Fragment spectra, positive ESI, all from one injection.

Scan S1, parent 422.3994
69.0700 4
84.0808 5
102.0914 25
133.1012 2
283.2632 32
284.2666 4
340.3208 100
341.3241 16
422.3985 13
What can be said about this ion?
Ion formula C27H52NO2+; adduct and structure open. Estimated probability 0.96. tR 7.9 min.

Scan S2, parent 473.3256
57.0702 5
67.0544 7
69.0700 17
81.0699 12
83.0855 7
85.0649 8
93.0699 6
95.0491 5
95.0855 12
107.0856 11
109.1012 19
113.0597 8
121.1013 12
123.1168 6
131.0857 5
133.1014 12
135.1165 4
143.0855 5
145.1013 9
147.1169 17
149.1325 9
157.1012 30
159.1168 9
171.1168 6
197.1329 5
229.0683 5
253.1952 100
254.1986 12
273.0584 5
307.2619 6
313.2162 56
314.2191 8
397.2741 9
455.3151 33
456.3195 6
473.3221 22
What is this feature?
Ion formula C29H45O5+; adduct and structure open. Estimated probability 1.00. tR 7.9 min.

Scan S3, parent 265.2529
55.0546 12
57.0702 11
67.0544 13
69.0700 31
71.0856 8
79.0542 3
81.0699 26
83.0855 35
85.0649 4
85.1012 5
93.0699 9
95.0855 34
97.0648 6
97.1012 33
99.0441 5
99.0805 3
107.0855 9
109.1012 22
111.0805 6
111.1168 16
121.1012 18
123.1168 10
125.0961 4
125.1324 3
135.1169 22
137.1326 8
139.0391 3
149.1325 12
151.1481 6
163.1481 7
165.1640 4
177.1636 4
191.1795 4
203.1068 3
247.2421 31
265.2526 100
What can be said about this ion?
Ion formula C18H33O+; adduct and structure open. Estimated probability 1.00. tR 7.9 min.

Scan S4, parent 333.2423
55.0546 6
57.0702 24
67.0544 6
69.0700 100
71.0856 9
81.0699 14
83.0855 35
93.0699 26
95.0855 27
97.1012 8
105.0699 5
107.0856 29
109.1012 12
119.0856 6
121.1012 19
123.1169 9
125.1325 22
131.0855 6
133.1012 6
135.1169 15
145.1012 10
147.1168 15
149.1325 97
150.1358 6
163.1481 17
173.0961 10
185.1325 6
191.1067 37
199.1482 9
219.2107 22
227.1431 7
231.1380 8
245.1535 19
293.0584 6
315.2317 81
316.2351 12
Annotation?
Ion formula C21H33O3+; adduct and structure open. Likely class: Prenol lipids. Estimated probability 1.00. tR 7.9 min.

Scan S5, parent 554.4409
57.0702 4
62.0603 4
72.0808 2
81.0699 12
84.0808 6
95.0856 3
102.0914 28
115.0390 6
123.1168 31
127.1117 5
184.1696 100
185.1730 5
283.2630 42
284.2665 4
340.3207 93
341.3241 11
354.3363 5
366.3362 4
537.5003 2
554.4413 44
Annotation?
Ion formula C32H60NO6+; adduct and structure open. Estimated probability 0.96. tR 7.9 min.

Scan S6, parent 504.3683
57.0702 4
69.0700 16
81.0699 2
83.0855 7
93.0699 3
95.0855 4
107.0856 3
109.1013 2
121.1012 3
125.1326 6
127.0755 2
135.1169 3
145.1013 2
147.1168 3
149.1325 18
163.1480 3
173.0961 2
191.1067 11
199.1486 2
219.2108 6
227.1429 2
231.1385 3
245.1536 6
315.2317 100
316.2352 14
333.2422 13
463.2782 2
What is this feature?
Ion formula C30H50NO5+; adduct and structure open. Estimated probability 0.96. tR 7.9 min.

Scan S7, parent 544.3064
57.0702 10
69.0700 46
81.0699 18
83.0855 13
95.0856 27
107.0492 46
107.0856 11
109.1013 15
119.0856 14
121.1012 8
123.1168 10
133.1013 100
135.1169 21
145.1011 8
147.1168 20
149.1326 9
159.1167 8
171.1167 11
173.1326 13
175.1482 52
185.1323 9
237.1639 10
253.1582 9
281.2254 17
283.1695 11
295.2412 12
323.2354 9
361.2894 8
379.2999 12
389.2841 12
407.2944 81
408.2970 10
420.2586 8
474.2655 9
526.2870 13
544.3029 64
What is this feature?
Ion formula C34H42NO5+; adduct and structure open. Estimated probability 0.96. tR 8.0 min.

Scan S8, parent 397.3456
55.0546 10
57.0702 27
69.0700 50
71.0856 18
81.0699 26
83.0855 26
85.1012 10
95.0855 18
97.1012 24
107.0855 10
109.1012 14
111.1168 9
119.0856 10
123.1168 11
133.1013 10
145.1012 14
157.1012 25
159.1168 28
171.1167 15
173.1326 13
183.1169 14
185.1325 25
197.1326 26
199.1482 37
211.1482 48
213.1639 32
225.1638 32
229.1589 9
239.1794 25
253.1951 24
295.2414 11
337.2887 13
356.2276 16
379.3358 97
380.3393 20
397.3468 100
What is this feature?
Ion formula probably C28H45O+. Estimated probability 0.80. tR 8.0 min.

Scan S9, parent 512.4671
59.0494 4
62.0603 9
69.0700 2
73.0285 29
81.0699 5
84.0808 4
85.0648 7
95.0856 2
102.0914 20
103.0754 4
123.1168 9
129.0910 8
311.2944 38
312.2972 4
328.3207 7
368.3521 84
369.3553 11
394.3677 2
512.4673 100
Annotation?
Ion formula C31H62NO4+; adduct and structure open. Estimated probability 0.97. tR 8.0 min.

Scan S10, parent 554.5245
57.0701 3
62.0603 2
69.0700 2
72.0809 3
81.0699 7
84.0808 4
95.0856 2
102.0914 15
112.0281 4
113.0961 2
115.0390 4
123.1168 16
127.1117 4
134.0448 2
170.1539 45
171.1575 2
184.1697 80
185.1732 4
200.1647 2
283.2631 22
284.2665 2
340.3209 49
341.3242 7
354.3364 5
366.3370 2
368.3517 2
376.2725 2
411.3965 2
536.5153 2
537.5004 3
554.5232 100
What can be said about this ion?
Ion C33H68N3O3+; neutral C33H67N3O3, RDBE 2; structure open. tR 8.0 min.

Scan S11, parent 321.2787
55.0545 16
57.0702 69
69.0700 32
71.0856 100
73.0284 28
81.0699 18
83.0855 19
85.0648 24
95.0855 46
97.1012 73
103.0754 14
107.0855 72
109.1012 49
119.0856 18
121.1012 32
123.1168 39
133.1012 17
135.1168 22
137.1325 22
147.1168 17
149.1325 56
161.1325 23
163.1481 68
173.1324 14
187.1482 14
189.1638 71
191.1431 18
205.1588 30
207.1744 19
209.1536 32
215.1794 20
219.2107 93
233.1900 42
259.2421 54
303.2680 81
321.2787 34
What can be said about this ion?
Ion formula C21H37O2+; adduct and structure open. Estimated probability 0.99. tR 8.0 min.

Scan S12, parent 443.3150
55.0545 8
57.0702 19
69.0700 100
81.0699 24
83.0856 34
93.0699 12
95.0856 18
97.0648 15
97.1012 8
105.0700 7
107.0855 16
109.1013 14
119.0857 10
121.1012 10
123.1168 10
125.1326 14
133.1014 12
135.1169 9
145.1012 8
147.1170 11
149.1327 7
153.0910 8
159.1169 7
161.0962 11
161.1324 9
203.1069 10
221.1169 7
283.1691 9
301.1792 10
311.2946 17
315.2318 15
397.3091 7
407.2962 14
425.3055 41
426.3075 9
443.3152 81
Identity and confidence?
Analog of Ergosterol peroxide (CC(C)C(C)C=CC(C)C1CCC2C1(C)CCC1C23C=CC2(CC(O)CCC12C)OO3); mass difference +13.9793, +O -H2. So [M+H]+ of C28H42O4. The formula is firmer than the structure. tR 8.0 min.

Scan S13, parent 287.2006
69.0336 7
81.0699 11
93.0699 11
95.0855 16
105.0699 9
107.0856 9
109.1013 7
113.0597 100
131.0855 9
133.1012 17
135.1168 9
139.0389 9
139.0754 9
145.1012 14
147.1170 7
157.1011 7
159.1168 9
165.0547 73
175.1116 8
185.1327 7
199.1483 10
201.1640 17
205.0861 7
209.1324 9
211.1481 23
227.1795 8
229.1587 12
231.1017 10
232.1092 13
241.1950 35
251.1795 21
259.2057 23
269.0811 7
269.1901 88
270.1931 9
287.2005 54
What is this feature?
Ion formula C19H27O2+; adduct and structure open. Estimated probability 1.00. tR 8.0 min.

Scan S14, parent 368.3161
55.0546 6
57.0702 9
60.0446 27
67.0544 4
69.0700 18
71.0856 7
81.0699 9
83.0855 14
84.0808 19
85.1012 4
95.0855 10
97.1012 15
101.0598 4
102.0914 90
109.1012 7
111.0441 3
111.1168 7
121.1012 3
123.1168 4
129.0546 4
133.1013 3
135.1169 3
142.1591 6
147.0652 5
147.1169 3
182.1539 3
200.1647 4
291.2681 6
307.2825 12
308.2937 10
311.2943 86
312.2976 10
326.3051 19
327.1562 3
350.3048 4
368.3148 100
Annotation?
Ion formula C22H42NO3+; adduct and structure open. Estimated probability 0.98. tR 8.0 min.

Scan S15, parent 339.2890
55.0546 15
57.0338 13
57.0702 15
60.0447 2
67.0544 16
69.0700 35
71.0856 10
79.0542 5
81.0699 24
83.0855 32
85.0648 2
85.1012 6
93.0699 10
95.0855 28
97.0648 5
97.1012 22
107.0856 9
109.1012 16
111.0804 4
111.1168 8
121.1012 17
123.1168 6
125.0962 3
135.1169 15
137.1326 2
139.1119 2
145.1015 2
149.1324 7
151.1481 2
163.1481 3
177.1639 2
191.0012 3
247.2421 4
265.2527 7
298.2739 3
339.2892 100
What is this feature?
Ion formula C21H39O3+; adduct and structure open. Estimated probability 1.00. tR 8.0 min.

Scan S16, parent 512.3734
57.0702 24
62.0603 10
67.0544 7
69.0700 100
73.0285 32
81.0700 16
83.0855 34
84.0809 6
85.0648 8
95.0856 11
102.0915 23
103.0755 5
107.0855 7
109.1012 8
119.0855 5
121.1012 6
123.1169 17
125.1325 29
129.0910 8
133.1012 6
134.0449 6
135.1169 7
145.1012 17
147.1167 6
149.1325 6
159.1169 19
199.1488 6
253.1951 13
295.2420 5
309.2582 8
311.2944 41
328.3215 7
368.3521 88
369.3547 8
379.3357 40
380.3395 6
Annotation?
Ion formula probably C32H50NO4+. Estimated probability 0.60. tR 8.1 min.

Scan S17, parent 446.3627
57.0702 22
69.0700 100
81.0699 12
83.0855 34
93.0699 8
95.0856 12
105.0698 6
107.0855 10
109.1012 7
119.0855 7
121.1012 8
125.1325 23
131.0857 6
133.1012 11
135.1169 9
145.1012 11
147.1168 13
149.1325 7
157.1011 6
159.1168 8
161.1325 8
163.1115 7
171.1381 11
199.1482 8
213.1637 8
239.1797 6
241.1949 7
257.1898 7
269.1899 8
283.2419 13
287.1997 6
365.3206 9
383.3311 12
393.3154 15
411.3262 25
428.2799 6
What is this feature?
Ion C28H48NO3+, likely [M+NH4]+ of C28H44O3; structure open. Estimated probability 0.98. tR 8.1 min.
Candidates for C28H44O3 [M+NH4]+, with the chance of each: Ergosterol peroxide, CC(C)C(C)C=CC(C)C1CCC2C1(C)CCC1C23C=CC2(CC(O)CCC12C)OO3 30% | other 70%

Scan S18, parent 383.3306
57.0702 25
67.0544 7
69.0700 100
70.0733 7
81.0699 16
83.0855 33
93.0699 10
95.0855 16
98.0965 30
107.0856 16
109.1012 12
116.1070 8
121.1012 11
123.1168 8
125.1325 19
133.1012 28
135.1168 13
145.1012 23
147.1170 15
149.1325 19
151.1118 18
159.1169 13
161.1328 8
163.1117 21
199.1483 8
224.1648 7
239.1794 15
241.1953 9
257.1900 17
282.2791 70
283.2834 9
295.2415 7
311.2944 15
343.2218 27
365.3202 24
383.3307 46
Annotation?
Ion formula C27H43O+; adduct and structure open. Estimated probability 1.00. tR 8.1 min.

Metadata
Organism or sample type: Alternaria
Instrument: Q Exactive
Study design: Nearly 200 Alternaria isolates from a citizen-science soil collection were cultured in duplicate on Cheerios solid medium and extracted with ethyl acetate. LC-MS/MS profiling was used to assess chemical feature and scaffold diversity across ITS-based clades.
Extract: ethyl acetate
Time: 3 weeks
Material: fungal culture extract
Method: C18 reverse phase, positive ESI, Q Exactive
Study: Chemical and Genetic Fungal Diversity
Accession: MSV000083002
